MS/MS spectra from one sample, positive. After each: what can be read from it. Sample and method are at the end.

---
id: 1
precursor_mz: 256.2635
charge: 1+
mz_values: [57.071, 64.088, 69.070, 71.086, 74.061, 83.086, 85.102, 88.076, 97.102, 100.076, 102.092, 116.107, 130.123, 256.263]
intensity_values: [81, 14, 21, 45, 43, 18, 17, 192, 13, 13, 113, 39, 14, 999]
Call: C16H33NO, seen as [M+H]+. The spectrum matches Palmitamide, CCCCCCCCCCCCCCCC(N)=O (MSI level 2). Branching and double-bond position are not determined by this spectrum. It comes off at 7.1 min.
Annotated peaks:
m/z 57.071 C4H9+
m/z 69.070 C5H9+
m/z 71.086 C5H11+
m/z 74.061 C3H8NO+
m/z 83.086 C6H11+
m/z 85.102 C6H13+
m/z 88.076 C4H10NO+
m/z 97.102 C7H13+
m/z 100.076 C5H10NO+
m/z 102.092 C5H12NO+
m/z 116.107 C6H14NO+
m/z 130.123 C7H16NO+
m/z 256.263 C16H34NO+ precursor

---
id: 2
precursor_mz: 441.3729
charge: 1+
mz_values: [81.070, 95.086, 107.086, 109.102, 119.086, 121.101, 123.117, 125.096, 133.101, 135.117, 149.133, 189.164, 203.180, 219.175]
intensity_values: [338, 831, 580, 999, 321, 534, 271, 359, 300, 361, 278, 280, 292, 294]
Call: Tentative: 22-Hydoxy-2-hopen-1-one (C30H48O2, [M+H]+), C1CC2(C)C(CCC3(C)C2CCC2C4(C)C(=O)C=CC(C)(C)C4CCC23C)C1C(C)(C)O, or a close isomer. It comes off at 6.6 min.
Annotated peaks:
m/z 81.070 C6H9+
m/z 95.086 C7H11+
m/z 107.086 C8H11+
m/z 109.102 C8H13+
m/z 119.086 C9H11+
m/z 123.117 C9H15+
m/z 125.096 C8H13O+
m/z 133.101 C10H13+
m/z 135.117 C10H15+
m/z 149.133 C11H17+
m/z 189.164 C14H21+
m/z 203.180 C15H23+
m/z 219.175 C15H23O+

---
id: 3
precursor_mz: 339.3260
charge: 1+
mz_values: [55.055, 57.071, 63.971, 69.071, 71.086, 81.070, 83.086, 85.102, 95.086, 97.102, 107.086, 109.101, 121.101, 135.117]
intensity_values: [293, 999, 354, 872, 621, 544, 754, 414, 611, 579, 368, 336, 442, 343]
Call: [M+H]+ of FA 22:1, C22H42O2; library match, given at the level the spectrum supports. Double-bond position and branching are not determined. It comes off at 7.6 min.
Annotated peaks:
m/z 55.055 C4H7+
m/z 57.071 C4H9+
m/z 69.071 C5H9+
m/z 71.086 C5H11+
m/z 81.070 C6H9+
m/z 83.086 C6H11+
m/z 85.102 C6H13+
m/z 95.086 C7H11+
m/z 97.102 C7H13+
m/z 107.086 C8H11+
m/z 109.101 C8H13+
m/z 135.117 C10H15+

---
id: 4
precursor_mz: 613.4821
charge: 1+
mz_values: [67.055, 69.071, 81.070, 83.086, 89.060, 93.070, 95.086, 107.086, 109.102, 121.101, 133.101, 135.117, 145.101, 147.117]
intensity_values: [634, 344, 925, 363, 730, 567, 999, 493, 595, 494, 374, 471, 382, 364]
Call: [M+H]+ of DG 36:6, C39H64O5; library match, given at the level the spectrum supports. It comes off at 8.7 min.
Annotated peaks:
m/z 67.055 C5H7+
m/z 69.071 C5H9+
m/z 81.070 C6H9+
m/z 83.086 C6H11+
m/z 93.070 C7H9+
m/z 95.086 C7H11+
m/z 107.086 C8H11+
m/z 109.102 C8H13+
m/z 133.101 C10H13+
m/z 135.117 C10H15+
m/z 145.101 C11H13+
m/z 147.117 C11H15+

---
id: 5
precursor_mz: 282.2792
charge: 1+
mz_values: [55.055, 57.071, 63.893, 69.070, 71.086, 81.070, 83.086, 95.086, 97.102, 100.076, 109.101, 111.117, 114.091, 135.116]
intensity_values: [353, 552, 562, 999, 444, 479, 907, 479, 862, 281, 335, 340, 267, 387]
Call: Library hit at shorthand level: FA 18:1 amide | C18H35NO | [M+H]+. It comes off at 9.7 min.
Annotated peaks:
m/z 55.055 C4H7+
m/z 57.071 C4H9+
m/z 69.070 C5H9+
m/z 71.086 C5H11+
m/z 81.070 C6H9+
m/z 83.086 C6H11+
m/z 95.086 C7H11+
m/z 97.102 C7H13+
m/z 100.076 C5H10NO+
m/z 109.101 C8H13+
m/z 111.117 C8H15+
m/z 114.091 C6H12NO+
m/z 135.116 C10H15+

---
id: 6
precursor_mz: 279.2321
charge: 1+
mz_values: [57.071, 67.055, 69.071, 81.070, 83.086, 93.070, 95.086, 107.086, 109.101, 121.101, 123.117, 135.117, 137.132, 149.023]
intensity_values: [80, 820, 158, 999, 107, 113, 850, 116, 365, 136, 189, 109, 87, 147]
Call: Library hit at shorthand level: FA 18:2;O | C18H32O3 | [M+H-H2O]+. It comes off at 7.1 min.
Annotated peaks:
m/z 57.071 C4H9+
m/z 67.055 C5H7+
m/z 69.071 C5H9+
m/z 81.070 C6H9+
m/z 83.086 C6H11+
m/z 93.070 C7H9+
m/z 95.086 C7H11+
m/z 107.086 C8H11+
m/z 109.101 C8H13+
m/z 123.117 C9H15+
m/z 135.117 C10H15+
m/z 137.132 C10H17+

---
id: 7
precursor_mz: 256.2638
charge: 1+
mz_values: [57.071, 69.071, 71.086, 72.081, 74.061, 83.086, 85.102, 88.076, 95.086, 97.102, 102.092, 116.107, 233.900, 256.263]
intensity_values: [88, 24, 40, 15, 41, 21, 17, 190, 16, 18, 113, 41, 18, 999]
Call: [M+H]+, C16H33NO, CCCCCCCCCCCCCCCC(N)=O, Palmitamide [level 2] Branching and double-bond position are not determined by this spectrum. It comes off at 7.2 min.
Annotated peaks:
m/z 57.071 C4H9+
m/z 69.071 C5H9+
m/z 71.086 C5H11+
m/z 72.081 C4H10N+
m/z 74.061 C3H8NO+
m/z 83.086 C6H11+
m/z 85.102 C6H13+
m/z 88.076 C4H10NO+
m/z 95.086 C7H11+
m/z 97.102 C7H13+
m/z 102.092 C5H12NO+
m/z 116.107 C6H14NO+
m/z 256.263 C16H34NO+ precursor

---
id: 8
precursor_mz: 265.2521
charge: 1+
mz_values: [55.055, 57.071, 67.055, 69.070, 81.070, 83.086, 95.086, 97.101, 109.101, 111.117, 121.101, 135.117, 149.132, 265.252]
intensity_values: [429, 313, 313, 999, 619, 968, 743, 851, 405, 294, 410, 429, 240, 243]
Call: C18H34O2, seen as [M+H-H2O]+: FA 18:1. It comes off at 7.3 min.
Annotated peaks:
m/z 55.055 C4H7+
m/z 57.071 C4H9+
m/z 67.055 C5H7+
m/z 69.070 C5H9+
m/z 81.070 C6H9+
m/z 83.086 C6H11+
m/z 95.086 C7H11+
m/z 97.101 C7H13+
m/z 109.101 C8H13+
m/z 111.117 C8H15+
m/z 135.117 C10H15+
m/z 149.132 C11H17+
m/z 265.252 C18H33O+ precursor

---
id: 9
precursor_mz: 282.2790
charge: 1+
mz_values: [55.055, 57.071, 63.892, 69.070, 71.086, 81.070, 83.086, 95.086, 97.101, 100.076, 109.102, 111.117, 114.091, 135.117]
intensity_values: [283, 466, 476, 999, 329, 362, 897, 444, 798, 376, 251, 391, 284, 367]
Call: C18H35NO, seen as [M+H]+: FA 18:1 amide. It comes off at 9.7 min.
Annotated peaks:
m/z 55.055 C4H7+
m/z 57.071 C4H9+
m/z 69.070 C5H9+
m/z 71.086 C5H11+
m/z 81.070 C6H9+
m/z 83.086 C6H11+
m/z 95.086 C7H11+
m/z 97.101 C7H13+
m/z 100.076 C5H10NO+
m/z 109.102 C8H13+
m/z 111.117 C8H15+
m/z 114.091 C6H12NO+
m/z 135.117 C10H15+

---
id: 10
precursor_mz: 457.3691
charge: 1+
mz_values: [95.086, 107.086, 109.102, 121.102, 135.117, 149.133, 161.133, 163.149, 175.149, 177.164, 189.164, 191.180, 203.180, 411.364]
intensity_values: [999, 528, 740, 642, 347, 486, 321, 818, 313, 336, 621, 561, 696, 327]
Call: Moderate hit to Ursolic acid, CC1CCC2(C(=O)O)CCC3(C)C(=CCC4C5(C)CCC(O)C(C)(C)C5CCC43C)C2C1C; C30H48O3 as [M+H]+. The formula is firmer than the structure. Could also be Oleanolic acid (CC1(C)CCC2(C(=O)O)CCC3(C)C(=CCC4C5(C)CCC(O)C(C)(C)C5CCC43C)C2C1). It comes off at 7.0 min.
Annotated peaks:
m/z 95.086 C7H11+
m/z 107.086 C8H11+
m/z 109.102 C8H13+
m/z 135.117 C10H15+
m/z 149.133 C11H17+
m/z 161.133 C12H17+
m/z 163.149 C12H19+
m/z 175.149 C13H19+
m/z 177.164 C13H21+
m/z 189.164 C14H21+
m/z 191.180 C14H23+
m/z 203.180 C15H23+
m/z 411.364 C29H47O+

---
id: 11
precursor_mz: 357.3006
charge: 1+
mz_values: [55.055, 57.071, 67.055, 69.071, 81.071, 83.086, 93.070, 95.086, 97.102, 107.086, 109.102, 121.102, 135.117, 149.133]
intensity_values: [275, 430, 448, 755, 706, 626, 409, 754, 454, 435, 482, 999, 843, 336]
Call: Lipid MG 18:1 (C21H40O4, [M+H]+), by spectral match. It comes off at 7.5 min.
Annotated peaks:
m/z 55.055 C4H7+
m/z 57.071 C4H9+
m/z 67.055 C5H7+
m/z 69.071 C5H9+
m/z 81.071 C6H9+
m/z 83.086 C6H11+
m/z 93.070 C7H9+
m/z 95.086 C7H11+
m/z 97.102 C7H13+
m/z 107.086 C8H11+
m/z 109.102 C8H13+
m/z 135.117 C10H15+
m/z 149.133 C11H17+

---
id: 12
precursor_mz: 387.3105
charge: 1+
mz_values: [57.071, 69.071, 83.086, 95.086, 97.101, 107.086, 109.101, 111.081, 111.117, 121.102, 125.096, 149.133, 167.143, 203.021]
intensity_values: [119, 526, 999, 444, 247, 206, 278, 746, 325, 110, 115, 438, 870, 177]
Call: [M+H]+ of Bourgeanic acid (C22H42O5); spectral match. CCC(C)CC(C)C(O)C(C)C(=O)OC(C(C)CC(C)CC)C(C)C(=O)O. It comes off at 6.9 min.
Annotated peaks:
m/z 57.071 C4H9+ (piece *C(C)CC)
m/z 69.071 C5H9+
m/z 83.086 C6H11+
m/z 95.086 C7H11+
m/z 97.101 C7H13+
m/z 107.086 C8H11+
m/z 109.101 C8H13+
m/z 111.081 C7H11O+
m/z 111.117 C8H15+
m/z 125.096 C8H13O+
m/z 149.133 C11H17+
m/z 167.143 C11H19O+

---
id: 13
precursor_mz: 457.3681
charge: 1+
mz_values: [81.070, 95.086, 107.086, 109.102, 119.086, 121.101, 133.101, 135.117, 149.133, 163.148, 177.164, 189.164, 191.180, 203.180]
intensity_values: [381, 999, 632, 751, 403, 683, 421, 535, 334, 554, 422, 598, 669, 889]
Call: C30H48O3, [M+H]+: Ursolic acid or an isomer (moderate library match). CC1CCC2(C(=O)O)CCC3(C)C(=CCC4C5(C)CCC(O)C(C)(C)C5CCC43C)C2C1C The isomer Oleanolic acid (CC1(C)CCC2(C(=O)O)CCC3(C)C(=CCC4C5(C)CCC(O)C(C)(C)C5CCC43C)C2C1) fits about as well. It comes off at 7.1 min.
Annotated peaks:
m/z 81.070 C6H9+
m/z 95.086 C7H11+
m/z 107.086 C8H11+
m/z 109.102 C8H13+
m/z 119.086 C9H11+
m/z 133.101 C10H13+
m/z 135.117 C10H15+
m/z 149.133 C11H17+
m/z 163.148 C12H19+
m/z 177.164 C13H21+
m/z 189.164 C14H21+
m/z 191.180 C14H23+
m/z 203.180 C15H23+

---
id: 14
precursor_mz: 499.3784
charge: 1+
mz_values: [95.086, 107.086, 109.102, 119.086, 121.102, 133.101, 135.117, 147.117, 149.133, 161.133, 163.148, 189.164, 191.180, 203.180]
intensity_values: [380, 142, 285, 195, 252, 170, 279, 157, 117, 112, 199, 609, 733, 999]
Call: Level 2: Ursolic acid 3-acetate | C32H50O4 | [M+H]+ | CC(=O)OC1CCC2(C)C(CCC3(C)C2CC=C2C4C(C)C(C)CCC4(C(=O)O)CCC23C)C1(C)C Ambiguous: Oleanolic acid 3-acetate (CC(=O)OC1CCC2(C)C(CCC3(C)C2CC=C2C4CC(C)(C)CCC4(C(=O)O)CCC23C)C1(C)C) fits too. It comes off at 7.7 min.
Annotated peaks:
m/z 95.086 C7H11+
m/z 107.086 C8H11+
m/z 109.102 C8H13+
m/z 119.086 C9H11+
m/z 133.101 C10H13+
m/z 135.117 C10H15+
m/z 147.117 C11H15+
m/z 149.133 C11H17+
m/z 161.133 C12H17+
m/z 163.148 C12H19+
m/z 189.164 C14H21+
m/z 191.180 C14H23+
m/z 203.180 C15H23+

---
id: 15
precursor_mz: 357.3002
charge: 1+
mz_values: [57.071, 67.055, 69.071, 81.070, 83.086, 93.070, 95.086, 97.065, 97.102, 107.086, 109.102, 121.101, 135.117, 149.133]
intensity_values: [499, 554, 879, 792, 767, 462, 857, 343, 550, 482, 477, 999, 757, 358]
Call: [M+H]+ of MG 18:1, C21H40O4; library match, given at the level the spectrum supports. The chain is known only by its carbons and double bonds. It comes off at 7.5 min.
Annotated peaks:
m/z 57.071 C4H9+
m/z 67.055 C5H7+
m/z 69.071 C5H9+
m/z 81.070 C6H9+
m/z 83.086 C6H11+
m/z 93.070 C7H9+
m/z 95.086 C7H11+
m/z 97.065 C6H9O+
m/z 97.102 C7H13+
m/z 107.086 C8H11+
m/z 109.102 C8H13+
m/z 135.117 C10H15+
m/z 149.133 C11H17+

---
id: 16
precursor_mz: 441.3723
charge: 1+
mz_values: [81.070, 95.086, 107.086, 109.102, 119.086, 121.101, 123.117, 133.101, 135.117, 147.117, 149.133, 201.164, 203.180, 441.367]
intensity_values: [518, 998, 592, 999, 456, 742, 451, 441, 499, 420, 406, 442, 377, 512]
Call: Putatively 22-Hydoxy-2-hopen-1-one (C30H48O2, [M+H]+): CC(C)(O)C1CCC2(C)C1CCC1(C)C2CCC2C3(C)C(=O)C=CC(C)(C)C3CCC21C. It comes off at 6.7 min.
Annotated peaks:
m/z 81.070 C6H9+
m/z 95.086 C7H11+
m/z 107.086 C8H11+
m/z 109.102 C8H13+
m/z 119.086 C9H11+
m/z 123.117 C9H15+
m/z 133.101 C10H13+
m/z 135.117 C10H15+
m/z 147.117 C11H15+
m/z 149.133 C11H17+
m/z 201.164 C15H21+
m/z 203.180 C15H23+

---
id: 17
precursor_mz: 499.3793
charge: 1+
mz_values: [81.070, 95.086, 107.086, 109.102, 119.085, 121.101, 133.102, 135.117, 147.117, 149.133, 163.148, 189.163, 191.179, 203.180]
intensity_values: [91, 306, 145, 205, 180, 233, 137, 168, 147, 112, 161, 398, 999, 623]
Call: [M+H]+, C32H50O4, CC(=O)OC1CCC2(C)C(CCC3(C)C2CC=C2C4C(C)C(C)CCC4(C(=O)O)CCC23C)C1(C)C, Ursolic acid 3-acetate [level 2] Could also be Oleanolic acid 3-acetate (CC(=O)OC1CCC2(C)C(CCC3(C)C2CC=C2C4CC(C)(C)CCC4(C(=O)O)CCC23C)C1(C)C). It comes off at 7.8 min.
Annotated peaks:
m/z 81.070 C6H9+
m/z 95.086 C7H11+
m/z 107.086 C8H11+
m/z 109.102 C8H13+
m/z 119.085 C9H11+
m/z 133.102 C10H13+
m/z 135.117 C10H15+
m/z 147.117 C11H15+
m/z 149.133 C11H17+
m/z 163.148 C12H19+
m/z 189.163 C14H21+
m/z 191.179 C14H23+
m/z 203.180 C15H23+

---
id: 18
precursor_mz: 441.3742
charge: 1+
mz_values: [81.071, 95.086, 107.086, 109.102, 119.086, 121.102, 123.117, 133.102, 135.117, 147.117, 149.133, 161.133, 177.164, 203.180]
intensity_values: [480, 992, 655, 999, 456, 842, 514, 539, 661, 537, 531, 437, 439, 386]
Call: Neutral formula C30H48O2 ([M+H]+); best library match 22-Hydoxy-2-hopen-1-one, SMILES OC(C)(C)C1CCC2(C)C1CCC1(C)C2CCC2C3(C)C(=O)C=CC(C)(C)C3CCC21C. It comes off at 8.0 min.
Annotated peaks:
m/z 81.071 C6H9+
m/z 95.086 C7H11+
m/z 107.086 C8H11+
m/z 109.102 C8H13+
m/z 119.086 C9H11+
m/z 123.117 C9H15+
m/z 133.102 C10H13+
m/z 135.117 C10H15+
m/z 147.117 C11H15+
m/z 149.133 C11H17+
m/z 161.133 C12H17+
m/z 177.164 C13H21+
m/z 203.180 C15H23+

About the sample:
Source: Euphorbiaceae
Acquired on: Q-Exactive Plus
Preparation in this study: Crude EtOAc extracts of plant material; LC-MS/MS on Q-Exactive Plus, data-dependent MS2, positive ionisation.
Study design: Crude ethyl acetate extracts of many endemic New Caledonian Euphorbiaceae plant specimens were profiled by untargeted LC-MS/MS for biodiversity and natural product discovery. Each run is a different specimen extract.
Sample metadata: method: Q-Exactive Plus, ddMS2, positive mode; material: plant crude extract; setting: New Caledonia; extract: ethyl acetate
Study: New Caledonian Euphorbiaceae part2
